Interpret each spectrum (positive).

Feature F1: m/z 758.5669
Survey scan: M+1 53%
184.074; 100 "C5H15NO4P+"
125.000; 19 "C2H6O4P+"
86.097; 41 "C5H12N+"
60.082; 8 "C3H10N+"
Call: [M+H]+ of PC 34:2, C42H80NO8P (rule-based lipid annotation). Retention time: 652 s. Collision energy 30.

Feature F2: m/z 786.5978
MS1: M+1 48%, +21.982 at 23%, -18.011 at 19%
184.073; 100 "C5H15NO4P+"
125.000; 19 "C2H6O4P+"
86.097; 42 "C5H12N+"
60.082; 7 "C3H10N+"
Call: [M+H]+ of PC 36:2, C44H84NO8P (rule-based lipid annotation). Only the total of carbons and double bonds is known. Retention time: 652 s. Collision energy 30.

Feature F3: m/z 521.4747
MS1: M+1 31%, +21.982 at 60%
521.477; 68 "precursor"
164.977; 8
163.149; 6 "C12H19+"
137.133; 6 "C10H17+"
135.117; 11 "C10H15+"
123.117; 21 "C9H15+"
121.102; 24 "C9H13+"
111.117; 9 "C8H15+"
109.101; 46 "C8H13+"
107.086; 23 "C8H11+"
97.102; 37 "C7H13+"
95.086; 100 "C7H11+"
93.070; 32 "C7H9+"
85.102; 23 "C6H13+"
83.086; 35 "C6H11+"
81.071; 87 "C6H9+"
79.055; 11 "C6H7+"
71.086; 26 "C5H11+"
69.071; 47 "C5H9+"
67.055; 43 "C5H7+"
57.071; 41 "C4H9+"
55.055; 23 "C4H7+"
Call: Formula only (level 4): ion C34H65OS+; adduct uncertain. Retention time: 652 s. Collision energy 30.

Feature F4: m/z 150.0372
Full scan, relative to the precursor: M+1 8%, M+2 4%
150.037; 100 "precursor"
122.032; 1
121.028; 1
109.011; 11 "C6H5S+"
65.039; 1 "C5H5+"
Call: Composition C8H8NS+; not identified further. Retention time: 653 s. Collision energy 30.

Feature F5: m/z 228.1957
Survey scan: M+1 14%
175.148; 12
164.971; 11
164.919; 9
152.894; 6
119.086; 9 "C9H11+"
109.102; 44 "C8H13+"
108.870; 6
107.086; 7 "C8H11+"
101.925; 6
97.102; 14 "C7H13+"
95.086; 100 "C7H11+"
91.055; 7 "C7H7+"
83.086; 29 "C6H11+"
81.071; 53 "C6H9+"
79.055; 6 "C6H7+"
69.071; 14 "C5H9+"
67.055; 57 "C5H7+"
66.943; 5
55.055; 30 "C4H7+"
Call: Composition C13H26NO2+; not identified further. Retention time: 653 s. Collision energy 30.

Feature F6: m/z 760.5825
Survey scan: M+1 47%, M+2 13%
184.074; 100 "C5H15NO4P+"
125.000; 24 "C2H6O4P+"
86.097; 45 "C5H12N+"
60.082; 9 "C3H10N+"
Call: Lipid: PC 34:1 (C42H82NO8P, [M+H]+). Only the total of carbons and double bonds is known. Retention time: 653 s. Collision energy 30.

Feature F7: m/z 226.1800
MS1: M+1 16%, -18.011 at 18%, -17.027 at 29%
215.810; 14
173.133; 21 "C13H17+"
164.973; 25
164.921; 15
162.111; 15
147.864; 12
147.117; 13 "C11H15+"
131.086; 22 "C10H11+"
121.101; 20 "C9H13+"
107.086; 23 "C8H11+"
105.070; 14 "C8H9+"
97.065; 21 "C6H9O+"
95.086; 92 "C7H11+"
93.070; 51 "C7H9+"
81.071; 100 "C6H9+"
79.055; 51 "C6H7+"
67.066; 10
67.055; 47 "C5H7+"
66.051; 9
62.041; 10
55.055; 14 "C4H7+"
Call: Composition C13H24NO2+; not identified further. Retention time: 653 s. Collision energy 30.

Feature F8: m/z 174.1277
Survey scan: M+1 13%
174.128; 100 "precursor"
159.104; 11 "C11H13N+•"
158.097; 5 "C11H12N+"
146.096; 2
145.089; 9 "C10H11N+•"
144.081; 7 "C10H10N+"
132.081; 41 "C9H10N+"
131.073; 3
118.065; 12 "C8H8N+"
117.057; 3
106.066; 3 "C7H8N+"
Call: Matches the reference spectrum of 2,2,4-Trimethyl-1,2-dihydroquinoline. Formula C12H15N, ion [M+H]+, structure CC1=CC(C)(C)Nc2ccccc21. Retention time: 654 s. Collision energy 30.

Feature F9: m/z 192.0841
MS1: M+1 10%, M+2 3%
192.084; 100 "precursor"
164.972; 3
163.045; 15 "C9H9NS+•"
150.037; 9 "C8H8NS+"
149.029; 12 "C8H7NS+•"
136.022; 2 "C7H6NS+"
119.049; 3
Call: Composition C11H14NS+; not identified further. Retention time: 654 s. Collision energy 30.

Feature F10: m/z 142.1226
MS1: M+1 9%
142.123; 84 "precursor"
117.863; 10
83.086; 56 "C6H11+"
82.955; 12
82.066; 13 "C5H8N+"
60.045; 100 "C2H6NO+"
55.055; 18 "C4H7+"
Call: Composition C8H16NO+; not identified further. Retention time: 655 s. Collision energy 30.

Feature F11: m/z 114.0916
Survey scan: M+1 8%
114.092; 100 "precursor"
101.006; 1
97.066; 3 "C6H9O+"
96.081; 8 "C6H10N+"
86.097; 1 "C5H12N+"
79.055; 12 "C6H7+"
72.082; 1 "C4H10N+"
71.087; 1 "C5H11+"
69.071; 8 "C5H9+"
68.050; 1 "C4H6N+"
59.069; 1
58.066; 4
Call: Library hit: Caprolactam; C6H11NO; [M+H]+; O=C1CCCCCN1. Alternative with the same formula: Cyclohexanone oxime (ON=C1CCCCC1). Retention time: 655 s. Collision energy 30.

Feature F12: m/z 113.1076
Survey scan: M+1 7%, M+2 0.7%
113.108; 67 "precursor"
97.065; 4
96.081; 21 "C6H10N+"
85.077; 15 "C4H9N2+"
79.055; 28
72.082; 13 "C4H10N+"
69.071; 19 "C5H9+"
58.066; 100 "C3H8N+"
Call: Likely formula C6H12N2 ([M+H]+, ion C6H13N2+). Retention time: 655 s. Collision energy 30.

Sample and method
Organism or sample type: Homo sapiens
Instrument: Thermo Q Exactive Orbitrap
Material: cultured cells
Time: 24 h
Strain: 5637 bladder cancer cell line
Method: positive mode, reversed phase
Treatment: normoxia (control)
Sample: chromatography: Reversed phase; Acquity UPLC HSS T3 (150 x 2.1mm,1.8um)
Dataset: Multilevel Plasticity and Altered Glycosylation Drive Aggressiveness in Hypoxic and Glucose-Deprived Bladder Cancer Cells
